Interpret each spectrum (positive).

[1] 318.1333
• 201.0542=100 <C12H9O3+ loss of C5H11NO2>
• 318.1363=20 <precursor>
• 115.0542=17 <C9H7+>
• 171.0448=15 <C11H7O2+ loss of C6H13NO3>
• 143.0492=12 <C10H7O+ loss of C7H13NO4>
• 299.1395=9
• 202.0576=8
• 261.1060=6
• 270.0280=5
• 80.9434=5
• 271.1049=4
• 156.1065=4
• 216.0723=4
• 285.1167=4
• 236.9704=4
• 296.1166=4
• 186.8640=3
• 234.9279=3
Assignment: Composition C17H20NO5+; not identified further. (p = 0.96). Retention time: 5.0 min.

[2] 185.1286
• 126.0911=100 <C7H12NO+ loss of C2H5NO>
• 185.1299=50 <precursor>
• 84.9597=15
• 146.0603=15
• 118.0642=13
• 143.1180=10 <C7H15N2O+ loss of C2H2O>
• 125.1094=8
• 100.0754=6 <C5H10NO+ loss of C4H7NO>
• 98.0600=5 <C5H8NO+ loss of C4H9NO>
• 114.9577=5
• 167.1162=4
• 118.9644=4
• 141.9609=4
• 128.0532=4
• 99.0024=4
• 107.0495=3
• 117.9608=3
• 97.9701=3
Assignment: Likely formula C9H16N2O2 ([M+H]+, ion C9H17N2O2+). (p = 0.98). Retention time: 2.2 min.
Candidates for C9H16N2O2 [M+H]+, with the chance of each: 43% N-[3-(2-oxopyrrolidin-1-yl)propyl]acetamide, CC(=O)NCCCN1CCCC1=O; 57% none of these

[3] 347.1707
• 135.1172=100 <C10H15+>
• 153.1279=92 <C10H17O+ loss of C6H10O7>
• 198.0598=75
• 151.0992=53
• 107.0853=39 <C8H11+>
• 136.0763=38
• 141.0181=37 <C6H5O4+>
• 199.0649=25
• 180.0477=19
• 159.0294=17 <C6H7O5+ loss of C10H20O3>
• 311.1500=17 <C16H23O6+ loss of 2 H2O>
• 149.0717=16
• 136.1207=15
• 168.1030=13
• 181.0519=12
• 171.1384=11 <C10H19O2+ loss of C6H8O6>
• 93.0671=11
• 154.1336=10
Assignment: Composition C16H27O8+; not identified further. (p = 0.97). Retention time: 3.7 min.

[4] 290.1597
• 290.1616=100
• 129.0538=16 <C6H9O3+ loss of C7H15NO3>
• 85.0291=11 <C4H5O2+>
• 144.1016=7 <C7H14NO2+ loss of C6H10O4>
• 231.0953=6
• 101.0244=6 <C4H5O3+ loss of C9H19NO3>
• 130.0551=5
• 147.0682=4 <C9H9NO+•>
• 185.0420=3
• 178.0529=3
• 273.0238=3
• 161.0497=3
• 179.0310=3
• 118.0637=3
• 212.8588=3
• 101.0692=3
• 240.0250=3
• 231.0533=3
Assignment: Level 3: CAR 6:1;O2 | C13H23NO6 | [M+H]+. Retention time: 2.3 min.

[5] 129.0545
• 101.0604=100 <C5H9O2+ loss of CO>
• 129.0527=21
• 97.9676=9
• 81.0710=8
• 118.9486=7
• 85.0624=7
• 84.9611=6
• 102.8919=6
• 111.9679=3
Assignment: Likely formula C6H8O3 ([M+H]+, ion C6H9O3+). (p = 0.95). Retention time: 3.2 min.
Candidates for C6H8O3 [M+H]+, with the chance of each: 33% Furaneol, CC1=C(O)C(=O)C(C)O1; 9% 4,4-dimethyl-5-methylidenedioxolan-3-one, C=C1OOC(=O)C1(C)C; 7% 5-methylperoxypenta-2,4-dienal, COOC=CC=CC=O; 51% none of these

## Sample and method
Source: Homo sapiens
MS platform: maXis 4G
Preparation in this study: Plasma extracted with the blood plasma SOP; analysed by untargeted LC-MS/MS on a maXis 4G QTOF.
Clinical group: healthy
Material: blood plasma
Data set: Nobel twin study blood plasma
Keywords: blood, serum, twins, NAFLD, Cirrhosis
